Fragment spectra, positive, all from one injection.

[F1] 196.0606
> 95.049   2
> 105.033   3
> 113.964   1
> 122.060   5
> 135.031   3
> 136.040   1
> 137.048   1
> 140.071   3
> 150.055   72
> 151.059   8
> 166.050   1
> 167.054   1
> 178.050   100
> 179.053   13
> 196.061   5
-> The ion is C9H10NO4+. (p = 1.00). Elutes at 2.1 min.
Peak formulas, by exact mass: 196.061: C9H10NO4+ precursor; 178.050: C9H8NO3+ loss of H2O; 150.055: C8H8NO2+ loss of CH2O2; 122.060: C7H8NO+ loss of C2H2O3

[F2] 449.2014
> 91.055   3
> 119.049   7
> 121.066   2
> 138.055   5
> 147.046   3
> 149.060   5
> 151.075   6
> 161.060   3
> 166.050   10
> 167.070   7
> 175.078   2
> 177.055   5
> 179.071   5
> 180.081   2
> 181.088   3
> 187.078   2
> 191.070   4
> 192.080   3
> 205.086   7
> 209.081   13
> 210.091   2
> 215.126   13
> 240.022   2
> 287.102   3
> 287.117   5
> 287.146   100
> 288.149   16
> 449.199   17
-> No annotation. Elutes at 2.1 min.

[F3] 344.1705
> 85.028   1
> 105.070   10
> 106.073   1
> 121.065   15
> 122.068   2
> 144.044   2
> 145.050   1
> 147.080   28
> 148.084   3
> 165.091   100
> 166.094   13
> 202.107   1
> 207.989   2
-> Ion C16H26NO7+, likely [M+NH4]+ of C16H22O7; structure open. (p = 0.99). Elutes at 2.1 min.
Peak formulas, by exact mass: 165.091: C10H13O2+; 147.080: C10H11O+; 121.065: C8H9O+; 105.070: C8H9+

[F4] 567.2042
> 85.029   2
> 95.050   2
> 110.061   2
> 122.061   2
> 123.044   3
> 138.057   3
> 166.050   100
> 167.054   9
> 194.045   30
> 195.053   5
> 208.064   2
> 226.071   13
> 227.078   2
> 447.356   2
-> Ion C22H35N2O15+, likely [M+NH4]+ of C22H31NO15; structure open. Class: Benzoxazines. (p = 0.99). Elutes at 2.1 min.
Peak formulas, by exact mass: 226.071: C10H12NO5+; 194.045: C9H8NO4+; 166.050: C8H8NO3+
Possible structures for C22H31NO15 [M+NH4]+ (probability): COc1ccc2c(c1)OC(OC1OC(CO)C(O)C(OC3OC(CO)C(O)C(O)C3O)C1O)C(=O)N2OC (in silico) 0.07; COc1ccc2c(c1)OC(OC1OC(COC3OC(CO)C(O)C(O)C3O)C(O)C(O)C1O)C(=O)N2OC (in silico) 0.05; COc1ccc2c(c1)OC(OC1OC(CO)C(OC3OC(CO)C(O)C(O)C3O)C(O)C1O)C(=O)N2OC (in silico) 0.04; not listed 0.84

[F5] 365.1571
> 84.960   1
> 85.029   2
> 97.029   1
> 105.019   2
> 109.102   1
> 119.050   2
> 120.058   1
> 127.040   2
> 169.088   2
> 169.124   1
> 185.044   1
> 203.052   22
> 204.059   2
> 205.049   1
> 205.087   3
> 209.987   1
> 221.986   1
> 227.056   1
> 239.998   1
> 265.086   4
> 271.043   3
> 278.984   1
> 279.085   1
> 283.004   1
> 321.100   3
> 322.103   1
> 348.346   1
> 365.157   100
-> Ion C17H26NaO7+, likely [M+Na]+ of C17H26O7; structure open. (p = 0.93). Elutes at 2.2 min.
Peak formulas, by exact mass: 365.157: C17H26NaO7+ precursor; 227.056: C10H11O6+; 205.087: C12H13O3+; 203.052: C6H12NaO6+; 85.029: C4H5O2+

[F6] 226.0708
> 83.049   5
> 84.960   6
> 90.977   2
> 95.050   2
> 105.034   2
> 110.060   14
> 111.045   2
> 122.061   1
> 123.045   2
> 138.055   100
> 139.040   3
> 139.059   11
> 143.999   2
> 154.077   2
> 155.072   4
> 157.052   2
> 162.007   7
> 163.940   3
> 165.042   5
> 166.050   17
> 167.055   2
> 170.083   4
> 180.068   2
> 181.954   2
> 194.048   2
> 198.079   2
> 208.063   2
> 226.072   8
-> The ion is C10H12NO5+. Possibly formed in the source. (p = 1.00). Elutes at 2.2 min.
Peak formulas, by exact mass: 226.072: C10H12NO5+ precursor; 166.050: C8H8NO3+ loss of C2H4O2; 138.055: C7H8NO2+ loss of C3H4O3; 110.060: C6H8NO+; 83.049: C5H7O+

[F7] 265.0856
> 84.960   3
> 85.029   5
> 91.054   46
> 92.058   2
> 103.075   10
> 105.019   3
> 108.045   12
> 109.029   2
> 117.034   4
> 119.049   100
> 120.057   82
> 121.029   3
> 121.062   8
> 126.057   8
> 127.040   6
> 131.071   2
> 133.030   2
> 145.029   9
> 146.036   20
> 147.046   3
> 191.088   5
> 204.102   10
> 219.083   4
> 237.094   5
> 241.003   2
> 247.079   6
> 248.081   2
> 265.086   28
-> The ion is C17H13O3+. (p = 0.98). Elutes at 2.2 min.
Peak formulas, by exact mass: 265.086: C17H13O3+ precursor; 146.036: C9H6O2+•; 145.029: C9H5O2+; 127.040: C6H7O3+; 120.057: C8H8O+•; 119.049: C8H7O+; 117.034: C8H5O+; 91.054: C7H7+; 85.029: C4H5O2+

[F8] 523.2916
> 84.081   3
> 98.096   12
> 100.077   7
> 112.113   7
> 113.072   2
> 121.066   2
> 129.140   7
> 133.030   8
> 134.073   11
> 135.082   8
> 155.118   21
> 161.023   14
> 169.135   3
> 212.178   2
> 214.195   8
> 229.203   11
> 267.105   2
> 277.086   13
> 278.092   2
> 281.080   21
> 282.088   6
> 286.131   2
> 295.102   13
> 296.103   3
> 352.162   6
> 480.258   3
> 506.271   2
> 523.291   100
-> Ion C29H39N4O5+, likely [M+H]+ of C29H38N4O5; structure open. (p = 0.96). Elutes at 2.2 min.
Peak formulas, by exact mass: 523.291: C29H39N4O5+ precursor; 295.102: C12H15N4O5+; 286.131: C16H18N2O3+•; 282.088: C15H12N3O3+; 281.080: C17H13O4+; 278.092: C16H12N3O2+; 277.086: C18H13O3+; 229.203: C11H25N4O+; 161.023: C9H5O3+; 155.118: C8H15N2O+; 134.073: C9H10O+•; 113.072: C5H9N2O+; 100.077: C5H10NO+; 98.096: C6H12N+; 84.081: C5H10N+
Possible structures for C29H38N4O5 [M+H]+ (probability): Ephedradine B, COc1cc(C2Oc3ccc4cc3C2C(=O)N2CCCCNCCCNC4CC(O)=NCCC2)ccc1O 0.11; COc1cc2cc3c1OC(c1ccc(O)cc1)C3C(=O)N1CCCCNCCCNC2CC(=O)NCCC1 0.06; COc1ccc(C2Oc3c(O)cc4cc3C2C(=O)N2CCCCNCCCNC4CC(=O)NCCC2)cc1 (in silico) 0.05; not listed 0.78

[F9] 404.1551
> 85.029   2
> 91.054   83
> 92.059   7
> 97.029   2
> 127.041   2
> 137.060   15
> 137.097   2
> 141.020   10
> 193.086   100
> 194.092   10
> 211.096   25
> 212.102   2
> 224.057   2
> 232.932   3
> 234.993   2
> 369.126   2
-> Ion C17H26NO10+, likely [M+NH4]+ of C17H22O10; structure open. Class: Organooxygen compounds. (p = 0.99). Elutes at 2.3 min.
Peak formulas, by exact mass: 211.096: C11H15O4+; 193.086: C11H13O3+; 137.060: C8H9O2+; 91.054: C7H7+
Possible structures for C17H22O10 [M+NH4]+ (probability): O=C(Cc1ccccc1)OCC(CO)OC1OC(C(=O)O)C(O)C(O)C1O (in silico) 0.07; O=C(Cc1ccccc1)OCC(O)COC1OC(C(=O)O)C(O)C(O)C1O (in silico) 0.04; not listed 0.89

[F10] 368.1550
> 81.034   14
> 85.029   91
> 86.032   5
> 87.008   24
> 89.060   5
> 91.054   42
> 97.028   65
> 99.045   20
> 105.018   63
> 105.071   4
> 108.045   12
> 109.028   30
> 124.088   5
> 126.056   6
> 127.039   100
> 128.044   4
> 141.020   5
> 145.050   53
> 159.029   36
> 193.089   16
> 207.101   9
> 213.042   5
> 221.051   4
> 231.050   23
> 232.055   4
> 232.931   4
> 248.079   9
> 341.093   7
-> Ion C14H26NO10+, likely [M+NH4]+ of C14H22O10; structure open. (p = 0.98). Elutes at 2.3 min.
Peak formulas, by exact mass: 207.101: C12H15O3+; 159.029: C6H7O5+; 145.050: C6H9O4+; 127.039: C6H7O3+; 109.028: C6H5O2+; 105.018: C3H5O4+; 99.045: C5H7O2+; 97.028: C5H5O2+; 91.054: C7H7+; 89.060: C4H9O2+; 87.008: C3H3O3+; 85.029: C4H5O2+; 81.034: C5H5O+

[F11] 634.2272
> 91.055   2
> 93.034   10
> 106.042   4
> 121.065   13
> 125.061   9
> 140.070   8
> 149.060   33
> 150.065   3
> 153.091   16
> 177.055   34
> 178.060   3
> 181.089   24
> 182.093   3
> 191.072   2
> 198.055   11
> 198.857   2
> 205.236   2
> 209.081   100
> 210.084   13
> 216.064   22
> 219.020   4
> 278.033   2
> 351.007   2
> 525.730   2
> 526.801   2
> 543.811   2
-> Unknown. Elutes at 2.3 min.

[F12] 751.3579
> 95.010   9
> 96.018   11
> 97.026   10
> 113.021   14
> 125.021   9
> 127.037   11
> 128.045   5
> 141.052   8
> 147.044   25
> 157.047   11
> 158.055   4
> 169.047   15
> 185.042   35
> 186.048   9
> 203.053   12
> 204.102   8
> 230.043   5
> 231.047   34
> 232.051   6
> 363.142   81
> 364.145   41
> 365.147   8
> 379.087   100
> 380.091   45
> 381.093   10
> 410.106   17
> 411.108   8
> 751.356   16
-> No confident match or formula. Elutes at 2.3 min.

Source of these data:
Organism or sample type: Zea mays
MS platform: Q-Exactive
Preparation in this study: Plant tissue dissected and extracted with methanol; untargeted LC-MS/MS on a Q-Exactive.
Material: corn plant tissue
Treatment: untreated control
Extract: methanol
Title: Corn-Bacillus Interaction V
